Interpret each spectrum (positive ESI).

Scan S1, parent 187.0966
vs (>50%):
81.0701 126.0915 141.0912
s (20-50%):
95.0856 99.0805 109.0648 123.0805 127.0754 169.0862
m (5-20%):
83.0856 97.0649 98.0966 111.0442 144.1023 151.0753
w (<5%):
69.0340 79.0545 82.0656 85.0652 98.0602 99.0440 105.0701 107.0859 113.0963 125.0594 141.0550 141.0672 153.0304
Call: Ion C9H15O4+, likely [M+H]+ of C9H14O4; structure open. Observed at 42 s.
Fragment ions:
169.0862 C9H13O3+ (H2O lost)
151.0753 C9H11O2+ (2 H2O lost)
141.0912 C8H13O2+ (CH2O2 lost)
127.0754 C7H11O2+ (C2H4O2 lost)
123.0805 C8H11O+ (CH2O2 + H2O lost)
111.0442 C6H7O2+ (C3H8O2 lost)
109.0648 C7H9O+ (C2H6O3 lost)
105.0701 C8H9+ (CH6O4 lost)
99.0805 C6H11O+ (C3H4O3 lost)
97.0649 C6H9O+ (C3H6O3 lost)
95.0856 C7H11+ (C2H4O4 lost)
83.0856 C6H11+
81.0701 C6H9+
79.0545 C6H7+
69.0340 C4H5O+

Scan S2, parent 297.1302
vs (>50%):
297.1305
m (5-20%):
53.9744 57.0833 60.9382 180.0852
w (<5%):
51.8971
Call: Unknown. Observed at 46 s.

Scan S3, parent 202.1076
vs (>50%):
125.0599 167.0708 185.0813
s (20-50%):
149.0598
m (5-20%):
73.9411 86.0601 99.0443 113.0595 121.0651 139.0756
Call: Composition C9H16NO4+; not identified further. Observed at 49 s.
Fragment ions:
185.0813 C9H13O4+ (NH3 lost)
167.0708 C9H11O3+ (H2O + NH3 lost)
149.0598 C9H9O2+ (2 H2O + NH3 lost)
139.0756 C8H11O2+ (CH5NO2 lost)
125.0599 C7H9O2+ (C2H7NO2 lost)
121.0651 C8H9O+ (CH7NO3 lost)
113.0595 C6H9O2+ (C3H7NO2 lost)
99.0443 C5H7O2+

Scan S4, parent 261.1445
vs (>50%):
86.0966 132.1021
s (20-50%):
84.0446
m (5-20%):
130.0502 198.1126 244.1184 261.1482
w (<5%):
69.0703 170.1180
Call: C11H20N2O5, seen as [M+H]+. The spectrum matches gamma-Glutamylleucine, CC(C)CC(N=C(O)CCC(N)C(=O)O)C(=O)O (MSI level 2). A positional isomer or stereoisomer could give the same spectrum. Observed at 54 s.
Fragment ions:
244.1184 C11H18NO5+ (NH3 lost)
198.1126 C10H16NO3+ (CH5NO2 lost)
170.1180 C9H16NO2+ (C2H5NO3 lost)
132.1021 C6H14NO2+
130.0502 C5H8NO3+
86.0966 C5H12N+
84.0446 C4H6NO+

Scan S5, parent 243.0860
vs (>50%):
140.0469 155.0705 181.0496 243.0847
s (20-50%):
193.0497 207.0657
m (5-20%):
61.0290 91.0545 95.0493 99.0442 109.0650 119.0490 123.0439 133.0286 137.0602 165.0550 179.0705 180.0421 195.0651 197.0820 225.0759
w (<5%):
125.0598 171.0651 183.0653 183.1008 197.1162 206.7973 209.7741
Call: Unassigned. Observed at 55 s.

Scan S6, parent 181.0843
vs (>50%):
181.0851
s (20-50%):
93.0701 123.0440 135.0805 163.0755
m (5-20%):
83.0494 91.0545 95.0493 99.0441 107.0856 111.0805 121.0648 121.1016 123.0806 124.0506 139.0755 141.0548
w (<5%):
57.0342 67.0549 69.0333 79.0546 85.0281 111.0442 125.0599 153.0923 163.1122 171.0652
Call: Composition C10H13O3+; not identified further. Observed at 56 s.
Fragment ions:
181.0851 C10H13O3+ (precursor)
163.0755 C10H11O2+ (H2O lost)
141.0548 C7H9O3+ (C3H4 lost)
139.0755 C8H11O2+ (C2H2O lost)
135.0805 C9H11O+ (CH2O2 lost)
125.0599 C7H9O2+ (C3H4O lost)
123.0806 C8H11O+ (C2H2O2 lost)
123.0440 C7H7O2+ (C3H6O lost)
121.0648 C8H9O+ (C2H4O2 lost)
111.0805 C7H11O+ (C3H2O2 lost)
111.0442 C6H7O2+ (C4H6O lost)
107.0856 C8H11+ (C2H2O3 lost)
99.0441 C5H7O2+ (C5H6O lost)
95.0493 C6H7O+ (C4H6O2 lost)
93.0701 C7H9+ (C3H4O3 lost)
91.0545 C7H7+ (C3H6O3 lost)
85.0281 C4H5O2+ (C6H8O lost)
83.0494 C5H7O+ (C5H6O2 lost)
79.0546 C6H7+
69.0333 C4H5O+
67.0549 C5H7+
57.0342 C3H5O+

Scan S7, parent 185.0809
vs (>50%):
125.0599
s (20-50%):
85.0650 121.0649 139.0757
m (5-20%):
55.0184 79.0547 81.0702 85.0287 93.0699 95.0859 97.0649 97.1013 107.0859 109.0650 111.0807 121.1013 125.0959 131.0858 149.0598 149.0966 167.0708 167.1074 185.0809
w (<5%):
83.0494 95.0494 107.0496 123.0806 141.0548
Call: Ion C9H13O4+, likely [M+H]+ of C9H12O4; structure open. Observed at 56 s.
Fragment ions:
185.0809 C9H13O4+ (precursor)
167.0708 C9H11O3+ (H2O lost)
149.0598 C9H9O2+ (2 H2O lost)
141.0548 C7H9O3+ (C2H4O lost)
139.0757 C8H11O2+ (CH2O2 lost)
125.0599 C7H9O2+ (C2H4O2 lost)
123.0806 C8H11O+ (CH2O3 lost)
121.0649 C8H9O+ (CH2O2 + H2O lost)
111.0807 C7H11O+ (C2H2O3 lost)
109.0650 C7H9O+ (C2H4O3 lost)
107.0859 C8H11+ (CH2O4 lost)
107.0496 C7H7O+ (C2H6O3 lost)
97.1013 C7H13+ (C2O4 lost)
97.0649 C6H9O+ (C3H4O3 lost)
95.0859 C7H11+ (C2H2O4 lost)
95.0494 C6H7O+ (C3H6O3 lost)
93.0699 C7H9+ (C2H4O4 lost)
85.0650 C5H9O+
85.0287 C4H5O2+
83.0494 C5H7O+
81.0702 C6H9+
79.0547 C6H7+
55.0184 C3H3O+

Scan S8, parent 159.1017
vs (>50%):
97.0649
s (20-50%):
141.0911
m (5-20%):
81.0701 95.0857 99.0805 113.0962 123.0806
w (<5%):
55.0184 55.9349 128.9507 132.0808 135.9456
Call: Ion C8H15O3+, likely [M+H]+ of C8H14O3; structure open. Observed at 56 s.
Fragment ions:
141.0911 C8H13O2+ (H2O lost)
123.0806 C8H11O+ (2 H2O lost)
113.0962 C7H13O+ (CH2O2 lost)
99.0805 C6H11O+ (C2H4O2 lost)
97.0649 C6H9O+ (C2H6O2 lost)
95.0857 C7H11+ (CH2O2 + H2O lost)
81.0701 C6H9+ (C2H6O3 lost)

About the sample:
Species: Homo sapiens
Acquired on: Q Exactive
Run details: material: skin swab
Project: Pharm vs Control Skin study
